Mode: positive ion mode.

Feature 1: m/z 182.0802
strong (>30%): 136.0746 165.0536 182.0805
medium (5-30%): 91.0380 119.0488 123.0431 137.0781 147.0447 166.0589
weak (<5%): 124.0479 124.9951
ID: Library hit: Tyrosine; C9H11NO3; [M+H]+; NC(Cc1ccc(O)cc1)C(=O)O. (Organic acids and derivatives > Carboxylic acids and derivatives). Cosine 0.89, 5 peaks. RT 23 s.
Fragment ions: 119.0488 C8H7O+ (CH5NO2 lost) | 123.0431 C7H7O2+ (C2H5NO lost) | 136.0746 C8H10NO+ (CH2O2 lost) | 165.0536 C9H9O3+ (NH3 lost) | 182.0805 precursor

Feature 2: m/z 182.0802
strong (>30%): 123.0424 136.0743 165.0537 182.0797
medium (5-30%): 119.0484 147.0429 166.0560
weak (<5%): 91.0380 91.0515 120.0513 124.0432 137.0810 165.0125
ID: Tyrosine, C9H11NO3, [M+H]+, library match (level 2). SMILES NC(Cc1ccc(O)cc1)C(=O)O. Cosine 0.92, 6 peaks. RT 25 s.
Fragment ions: 119.0484 C8H7O+ (CH5NO2 lost) | 123.0424 C7H7O2+ (C2H5NO lost) | 136.0743 C8H10NO+ (CH2O2 lost) | 147.0429 C9H7O2+ (H2O + NH3 lost) | 165.0537 C9H9O3+ (NH3 lost) | 182.0797 precursor

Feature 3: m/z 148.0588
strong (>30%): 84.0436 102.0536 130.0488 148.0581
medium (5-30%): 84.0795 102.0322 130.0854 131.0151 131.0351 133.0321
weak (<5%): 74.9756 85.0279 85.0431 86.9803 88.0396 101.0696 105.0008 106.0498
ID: glutamic acid, NC(CCC(=O)O)C(=O)O; C5H9NO4, [M+H]+. No standard was run. Likely class: Carboxylic acids and derivatives. Confidence 0.91. RT 25 s.
Fragment ions: 84.0436 C4H6NO+ (CH2O2 + H2O lost) | 85.0279 C4H5O2+ (CH5NO2 lost) | 102.0536 C4H8NO2+ (CH2O2 lost) | 130.0488 C5H8NO3+ (H2O lost) | 148.0581 precursor
Ranked candidates for C5H9NO4 [M+H]+: glutamic acid, NC(CCC(=O)O)C(=O)O, p=0.91 | something else, p=0.09

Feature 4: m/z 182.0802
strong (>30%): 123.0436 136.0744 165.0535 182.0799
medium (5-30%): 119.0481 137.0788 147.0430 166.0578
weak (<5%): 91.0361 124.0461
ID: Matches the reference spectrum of Tyrosine. Formula C9H11NO3, ion [M+H]+, structure NC(Cc1ccc(O)cc1)C(=O)O. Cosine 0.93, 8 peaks. RT 26 s.
Fragment ions: 119.0481 C8H7O+ (CH5NO2 lost) | 123.0436 C7H7O2+ (C2H5NO lost) | 136.0744 C8H10NO+ (CH2O2 lost) | 147.0430 C9H7O2+ (H2O + NH3 lost) | 165.0535 C9H9O3+ (NH3 lost) | 182.0799 precursor

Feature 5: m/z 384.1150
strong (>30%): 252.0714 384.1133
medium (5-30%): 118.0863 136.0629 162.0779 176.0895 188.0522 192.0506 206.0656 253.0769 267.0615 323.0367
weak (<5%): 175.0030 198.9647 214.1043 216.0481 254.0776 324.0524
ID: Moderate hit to S-N6-succinyladenosine, O=C(O)CC(Nc1ncnc2c1ncn2C1OC(CO)C(O)C1O)C(=O)O; C14H17N5O8 as [M+H]+. The formula is firmer than the structure. (Nucleosides, nucleotides, and analogues / Purine nucleosides). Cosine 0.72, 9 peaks. RT 27 s.
Fragment ions: 188.0522 C5H8N4O4+• | 192.0506 C7H6N5O2+ (C7H12O6 lost) | 252.0714 C9H10N5O4+ (C5H8O4 lost) | 384.1133 precursor

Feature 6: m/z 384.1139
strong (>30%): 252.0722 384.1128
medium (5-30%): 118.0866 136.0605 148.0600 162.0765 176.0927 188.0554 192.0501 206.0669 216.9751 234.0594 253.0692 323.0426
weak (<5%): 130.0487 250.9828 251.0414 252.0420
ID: Level 3: C14H17N5O8 | [M+H]+ | S-N6-succinyladenosine or isomer | O=C(O)CC(Nc1ncnc2c1ncn2C1OC(CO)C(O)C1O)C(=O)O. Compound class: Nucleosides, nucleotides, and analogues > Purine nucleosides. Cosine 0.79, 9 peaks. RT 29 s.
Fragment ions: 162.0765 C7H8N5+ | 206.0669 C8H8N5O2+ (C6H10O6 lost) | 252.0722 C9H10N5O4+ (C5H8O4 lost) | 384.1128 precursor

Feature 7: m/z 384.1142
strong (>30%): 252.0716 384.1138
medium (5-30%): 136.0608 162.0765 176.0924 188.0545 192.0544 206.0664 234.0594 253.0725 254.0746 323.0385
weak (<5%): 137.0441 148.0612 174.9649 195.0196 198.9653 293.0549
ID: Level 3: C14H17N5O8 | [M+H]+ | S-N6-succinyladenosine or isomer | O=C(O)CC(Nc1ncnc2c1ncn2C1OC(CO)C(O)C1O)C(=O)O. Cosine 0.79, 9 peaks. RT 30 s.
Fragment ions: 136.0608 C5H6N5+ | 148.0612 C6H6N5+ | 162.0765 C7H8N5+ | 206.0664 C8H8N5O2+ (C6H10O6 lost) | 252.0716 C9H10N5O4+ (C5H8O4 lost) | 384.1138 precursor

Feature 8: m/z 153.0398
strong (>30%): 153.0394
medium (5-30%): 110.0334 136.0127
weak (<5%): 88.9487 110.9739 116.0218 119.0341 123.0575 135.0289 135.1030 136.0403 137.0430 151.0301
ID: Likely formula C5H4N4O2 ([M+H]+, ion C5H5N4O2+). Confidence 0.92. RT 31 s.
Fragment ions: 110.0334 C4H4N3O+ (HNCO lost) | 135.0289 C5H3N4O+ (H2O lost) | 153.0394 precursor
Ranked candidates for C5H4N4O2 [M+H]+: Oxypurinol, O=c1nc2[nH][nH]cc-2c(=O)[nH]1, p=0.33 | something else, p=0.67

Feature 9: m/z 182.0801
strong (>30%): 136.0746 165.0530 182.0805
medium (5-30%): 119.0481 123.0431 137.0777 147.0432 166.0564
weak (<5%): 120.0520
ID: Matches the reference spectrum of Tyrosine. Formula C9H11NO3, ion [M+H]+, structure NC(Cc1ccc(O)cc1)C(=O)O. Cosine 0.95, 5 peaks. RT 34 s.
Fragment ions: 119.0481 C8H7O+ (CH5NO2 lost) | 123.0431 C7H7O2+ (C2H5NO lost) | 136.0746 C8H10NO+ (CH2O2 lost) | 147.0432 C9H7O2+ (H2O + NH3 lost) | 165.0530 C9H9O3+ (NH3 lost) | 182.0805 precursor

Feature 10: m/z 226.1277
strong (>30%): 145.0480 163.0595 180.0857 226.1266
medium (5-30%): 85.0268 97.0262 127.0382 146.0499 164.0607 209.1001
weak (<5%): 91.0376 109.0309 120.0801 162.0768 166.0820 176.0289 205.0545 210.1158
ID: Composition C8H20NO6+; not identified further. Likely class: Organooxygen compounds. Confidence 1.00. RT 38 s.
Fragment ions: 85.0268 C4H5O2+ (C4H15NO4 lost) | 91.0376 C3H7O3+ (C5H13NO3 lost) | 127.0382 C6H7O3+ (C2H13NO3 lost) | 145.0480 C6H9O4+ (C2H11NO2 lost) | 163.0595 C6H11O5+ (C2H9NO lost) | 180.0857 C6H14NO5+ (C2H6O lost) | 209.1001 C8H17O6+ (NH3 lost) | 226.1266 precursor

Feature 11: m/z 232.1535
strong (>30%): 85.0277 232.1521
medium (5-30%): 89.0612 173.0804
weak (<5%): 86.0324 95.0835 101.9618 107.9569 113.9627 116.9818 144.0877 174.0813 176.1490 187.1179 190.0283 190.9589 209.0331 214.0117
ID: Composition C11H22NO4+; not identified further. Likely class: Fatty Acyls. Confidence 0.99. RT 45 s.
Fragment ions: 85.0277 C4H5O2+ (C7H17NO2 lost) | 173.0804 C8H13O4+ (C3H9N lost) | 232.1521 precursor

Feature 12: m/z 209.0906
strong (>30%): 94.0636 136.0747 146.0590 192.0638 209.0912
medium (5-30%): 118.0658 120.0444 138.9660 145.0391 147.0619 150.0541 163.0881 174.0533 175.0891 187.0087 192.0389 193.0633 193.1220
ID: Kynurenine, Nc1ccccc1C(=O)CC(N)C(=O)O; C10H12N2O3, [M+H]+. No standard was run. Confidence 0.94. RT 59 s.
Fragment ions: 94.0636 C6H8N+ from *c1ccccc1N | 120.0444 C7H6NO+ from *C(=O)c1ccccc1N | 136.0747 C8H10NO+ from *CC(=O)c1ccccc1N | 145.0391 C8H5N2O+ (C2H8O2 lost) | 146.0590 C9H8NO+ (CH5NO2 lost) | 150.0541 C8H8NO2+ (C2H5NO lost) | 174.0533 C10H8NO2+ (H2O + NH3 lost) | 192.0638 C10H10NO3+ (NH3 lost) | 209.0912 precursor
Ranked candidates for C10H12N2O3 [M+H]+: Kynurenine, Nc1ccccc1C(=O)CC(N)C(=O)O, p=0.94 | something else, p=0.06

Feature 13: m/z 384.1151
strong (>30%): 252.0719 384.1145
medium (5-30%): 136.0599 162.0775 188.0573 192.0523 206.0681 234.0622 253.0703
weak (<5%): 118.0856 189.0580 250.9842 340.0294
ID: [M+H]+, C14H17N5O8, O=C(O)CC(Nc1ncnc2c1ncn2C1OC(CO)C(O)C1O)C(=O)O, S-N6-succinyladenosine [level 2]. Compound class: Purine nucleosides. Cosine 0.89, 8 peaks. RT 60 s.
Fragment ions: 188.0573 C10H8N2O2+• | 192.0523 C9H8N2O3+• | 252.0719 C9H10N5O4+ from *n1cnc2c(NC(CC(=O)O)C(=O)O)ncnc21 | 384.1145 precursor

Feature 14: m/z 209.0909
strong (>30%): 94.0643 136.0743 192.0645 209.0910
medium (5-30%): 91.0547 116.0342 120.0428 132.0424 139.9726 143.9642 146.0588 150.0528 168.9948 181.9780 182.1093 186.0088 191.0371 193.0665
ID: Level 3: C10H12N2O3 | [M+H]+ | Kynurenine or isomer | Nc1ccccc1C(=O)CC(N)C(=O)O. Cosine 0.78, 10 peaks. RT 60 s.
Fragment ions: 91.0547 C7H7+ (C3H6N2O3 lost) | 94.0643 C6H8N+ (C4H5NO3 lost) | 116.0342 C4H6NO3+ (C6H7N lost) | 120.0428 C7H6NO+ (C3H7NO2 lost) | 132.0424 C8H6NO+ (C2H7NO2 lost) | 136.0743 C8H10NO+ (C2H3NO2 lost) | 146.0588 C9H8NO+ (CH5NO2 lost) | 192.0645 C10H10NO3+ (NH3 lost) | 209.0910 precursor

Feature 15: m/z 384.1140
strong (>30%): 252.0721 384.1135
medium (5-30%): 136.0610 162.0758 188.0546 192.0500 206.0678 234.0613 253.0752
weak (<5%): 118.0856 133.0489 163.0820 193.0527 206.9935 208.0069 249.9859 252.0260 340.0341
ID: [M+H]+, C14H17N5O8, O=C(O)CC(Nc1ncnc2c1ncn2C1OC(CO)C(O)C1O)C(=O)O, S-N6-succinyladenosine [level 2]. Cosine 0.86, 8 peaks. RT 61 s.
Fragment ions: 136.0610 C5H6N5+ protonated adenine | 206.0678 C10H10N2O3+• | 234.0613 C9H8N5O3+ (C5H10O5 lost) | 252.0721 C9H10N5O4+ from *n1cnc2c(NC(CC(=O)O)C(=O)O)ncnc21 | 384.1135 precursor

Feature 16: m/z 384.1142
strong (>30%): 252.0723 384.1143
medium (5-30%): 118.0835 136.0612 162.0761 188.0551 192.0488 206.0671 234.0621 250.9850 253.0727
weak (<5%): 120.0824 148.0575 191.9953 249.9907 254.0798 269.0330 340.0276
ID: C14H17N5O8, [M+H]+: S-N6-succinyladenosine or an isomer (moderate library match). O=C(O)CC(Nc1ncnc2c1ncn2C1OC(CO)C(O)C1O)C(=O)O. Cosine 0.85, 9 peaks. RT 62 s.
Fragment ions: 136.0612 C5H6N5+ | 192.0488 C6H10NO6+ (C8H8N4O2 lost) | 384.1143 precursor

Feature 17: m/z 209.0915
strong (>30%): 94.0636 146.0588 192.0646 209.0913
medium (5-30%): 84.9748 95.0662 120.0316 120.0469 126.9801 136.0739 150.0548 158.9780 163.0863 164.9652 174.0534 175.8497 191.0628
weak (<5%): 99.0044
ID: [M+H]+ of C10H12N2O3. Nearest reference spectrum Kynurenine, Nc1ccccc1C(=O)CC(N)C(=O)O; the fit is partial, so an isomer is as likely. Class: Organooxygen compounds. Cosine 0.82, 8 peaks. RT 62 s.
Fragment ions: 94.0636 C6H8N+ (C4H5NO3 lost) | 136.0739 C8H10NO+ (C2H3NO2 lost) | 146.0588 C9H8NO+ (CH5NO2 lost) | 150.0548 C8H8NO2+ (C2H5NO lost) | 163.0863 C9H11N2O+ (CH2O2 lost) | 174.0534 C10H8NO2+ (H2O + NH3 lost) | 192.0646 C10H10NO3+ (NH3 lost) | 209.0913 precursor

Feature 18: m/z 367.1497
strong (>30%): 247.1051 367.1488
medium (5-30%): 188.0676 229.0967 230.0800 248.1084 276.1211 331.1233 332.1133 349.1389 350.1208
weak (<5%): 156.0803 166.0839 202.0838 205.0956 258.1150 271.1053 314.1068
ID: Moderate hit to Tryptophan 2-C-mannoside, NC(Cc1c(C2OC(CO)C(O)C(O)C2O)[nH]c2ccccc12)C(=O)O; C17H22N2O7 as [M+H]+. The formula is firmer than the structure. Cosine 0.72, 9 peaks. RT 75 s.
Fragment ions: 205.0956 C11H13N2O2+ (C6H10O5 lost) | 229.0967 C13H13N2O2+ (C4H10O5 lost) | 230.0800 C13H12NO3+ (C4H11NO4 lost) | 247.1051 C13H15N2O3+ (C4H8O4 lost) | 349.1389 C17H21N2O6+ (H2O lost) | 350.1208 C17H20NO7+ (NH3 lost) | 367.1488 precursor

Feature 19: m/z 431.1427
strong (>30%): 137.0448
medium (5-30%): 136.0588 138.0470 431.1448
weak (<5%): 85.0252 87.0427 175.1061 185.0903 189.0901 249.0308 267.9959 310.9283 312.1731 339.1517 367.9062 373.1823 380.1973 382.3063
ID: Likely formula C16H22N4O10 ([M+H]+, ion C16H23N4O10+). Confidence 0.93. RT 100 s.
Fragment ions: 136.0588 C4H10NO4+ | 137.0448 C5H5N4O+

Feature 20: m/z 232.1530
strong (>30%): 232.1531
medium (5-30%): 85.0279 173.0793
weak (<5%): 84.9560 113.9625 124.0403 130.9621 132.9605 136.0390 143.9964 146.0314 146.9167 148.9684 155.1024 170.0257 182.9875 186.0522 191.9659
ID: acylcarnitine; CAR 4:0; C11H21NO4; [M+H]+. RT 110 s.
Fragment ions: 85.0279 C4H5O2+ (C7H17NO2 lost) | 173.0793 C8H13O4+ (C3H9N lost) | 232.1531 precursor

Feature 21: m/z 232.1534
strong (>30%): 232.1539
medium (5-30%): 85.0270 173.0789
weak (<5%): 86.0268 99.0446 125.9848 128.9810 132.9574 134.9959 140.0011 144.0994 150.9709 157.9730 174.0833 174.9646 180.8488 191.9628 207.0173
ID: Composition C11H22NO4+; not identified further. Confidence 0.99. RT 113 s.
Fragment ions: 85.0270 C4H5O2+ (C7H17NO2 lost) | 173.0789 C8H13O4+ (C3H9N lost) | 232.1539 precursor

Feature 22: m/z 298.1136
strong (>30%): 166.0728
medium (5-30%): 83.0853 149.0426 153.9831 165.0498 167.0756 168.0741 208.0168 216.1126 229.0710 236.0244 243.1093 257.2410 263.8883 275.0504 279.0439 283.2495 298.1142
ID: Composition C11H16N5O5+; not identified further. Likely class: Purine nucleosides. Confidence 0.99. RT 128 s.
Fragment ions: 83.0853 C6H11+ | 149.0426 C5H9O5+ (C6H7N5 lost) | 165.0498 C4H9N2O5+ (C7H7N3 lost) | 166.0728 C8H10N2O2+• | 298.1142 precursor

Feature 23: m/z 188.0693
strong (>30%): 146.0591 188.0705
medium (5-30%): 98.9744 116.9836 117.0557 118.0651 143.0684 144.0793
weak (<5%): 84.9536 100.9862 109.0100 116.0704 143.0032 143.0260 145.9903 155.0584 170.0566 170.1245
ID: Composition C11H10NO2+; not identified further. Confidence 0.98. RT 130 s.
Fragment ions: 117.0557 C8H7N+• | 118.0651 C8H8N+ (C3H2O2 lost) | 144.0793 C10H10N+ (CO2 lost) | 146.0591 C9H8NO+ (C2H2O lost) | 188.0705 precursor

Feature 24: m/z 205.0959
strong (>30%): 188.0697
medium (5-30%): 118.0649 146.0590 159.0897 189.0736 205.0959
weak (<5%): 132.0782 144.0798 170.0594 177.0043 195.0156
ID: [M+H]+, C11H12N2O2, NC(Cc1c[nH]c2ccccc12)C(=O)O, Tryptophan [level 2] Alternative with the same formula: O=C(O)CNCc1c[nH]c2ccccc12. Class: Indoles and derivatives. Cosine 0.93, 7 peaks. RT 133 s.
Fragment ions: 118.0649 C8H8N+ (C3H5NO2 lost) | 144.0798 C10H10N+ (CH3NO2 lost) | 146.0590 C9H8NO+ (C2H5NO lost) | 159.0897 C10H11N2+ (CH2O2 lost) | 170.0594 C11H8NO+ (H2O + NH3 lost) | 188.0697 C11H10NO2+ (NH3 lost) | 205.0959 precursor

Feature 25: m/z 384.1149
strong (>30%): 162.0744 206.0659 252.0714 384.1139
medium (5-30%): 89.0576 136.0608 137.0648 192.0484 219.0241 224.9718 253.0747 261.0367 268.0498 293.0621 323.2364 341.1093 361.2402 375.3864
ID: C14H17N5O8, [M+H]+: S-N6-succinyladenosine or an isomer (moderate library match). n1(C2OC(CO)C(O)C2O)cnc2c(NC(CC(=O)O)C(=O)O)ncnc21. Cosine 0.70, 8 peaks. RT 134 s.
Fragment ions: 136.0608 C5H6N5+ | 162.0744 C6H12NO4+ | 192.0484 C6H10NO6+ (C8H8N4O2 lost) | 252.0714 C9H10N5O4+ (C5H8O4 lost) | 384.1139 precursor

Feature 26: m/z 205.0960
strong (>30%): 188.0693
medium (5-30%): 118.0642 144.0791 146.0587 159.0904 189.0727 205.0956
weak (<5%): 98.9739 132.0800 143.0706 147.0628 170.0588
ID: Tryptophan, C11H12N2O2, [M+H]+, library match (level 2). SMILES NC(Cc1c[nH]c2ccccc12)C(=O)O Ambiguous: O=C(O)CNCc1c[nH]c2ccccc12 fits too. (Organoheterocyclic compounds > Indoles and derivatives). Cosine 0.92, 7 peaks. RT 135 s.
Fragment ions: 118.0642 C8H8N+ (C3H5NO2 lost) | 132.0800 C9H10N+ (C2H3NO2 lost) | 144.0791 C10H10N+ (CH3NO2 lost) | 146.0587 C9H8NO+ (C2H5NO lost) | 159.0904 C10H11N2+ (CH2O2 lost) | 170.0588 C11H8NO+ (H2O + NH3 lost) | 188.0693 C11H10NO2+ (NH3 lost) | 205.0956 precursor

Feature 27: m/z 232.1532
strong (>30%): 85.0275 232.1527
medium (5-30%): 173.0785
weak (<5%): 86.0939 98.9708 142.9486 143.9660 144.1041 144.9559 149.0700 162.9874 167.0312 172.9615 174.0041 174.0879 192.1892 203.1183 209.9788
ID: Composition C11H22NO4+; not identified further. Likely class: Fatty Acyls. Confidence 1.00. RT 135 s.
Fragment ions: 85.0275 C4H5O2+ (C7H17NO2 lost) | 173.0785 C8H13O4+ (C3H9N lost) | 232.1527 precursor

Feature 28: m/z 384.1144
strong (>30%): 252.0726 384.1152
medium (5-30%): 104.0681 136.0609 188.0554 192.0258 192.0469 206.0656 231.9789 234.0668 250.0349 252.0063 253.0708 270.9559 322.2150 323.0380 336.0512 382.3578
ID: S-N6-succinyladenosine, O=C(O)CC(Nc1ncnc2c1ncn2C1OC(CO)C(O)C1O)C(=O)O; C14H17N5O8, [M+H]+. No standard was run. Confidence 0.92. RT 143 s.
Fragment ions: 136.0609 C5H6N5+ protonated adenine | 384.1152 precursor
Ranked candidates for C14H17N5O8 [M+H]+: S-N6-succinyladenosine, O=C(O)CC(Nc1ncnc2c1ncn2C1OC(CO)C(O)C1O)C(=O)O, p=0.92 | something else, p=0.08

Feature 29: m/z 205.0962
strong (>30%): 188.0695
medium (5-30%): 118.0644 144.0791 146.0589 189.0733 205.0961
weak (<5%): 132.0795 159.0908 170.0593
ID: Putatively Tryptophan (C11H12N2O2, [M+H]+): NC(Cc1c[nH]c2ccccc12)C(=O)O Ambiguous: O=C(O)CNCc1c[nH]c2ccccc12 fits too. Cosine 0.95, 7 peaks. RT 164 s.
Fragment ions: 118.0644 C8H8N+ (C3H5NO2 lost) | 132.0795 C9H10N+ (C2H3NO2 lost) | 144.0791 C10H10N+ (CH3NO2 lost) | 146.0589 C9H8NO+ (C2H5NO lost) | 159.0908 C10H11N2+ (CH2O2 lost) | 170.0593 C11H8NO+ (H2O + NH3 lost) | 188.0695 C11H10NO2+ (NH3 lost) | 205.0961 precursor

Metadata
Species: Mus musculus
Acquired on: maXis
Sample metadata: health: autism spectrum disorder model
Data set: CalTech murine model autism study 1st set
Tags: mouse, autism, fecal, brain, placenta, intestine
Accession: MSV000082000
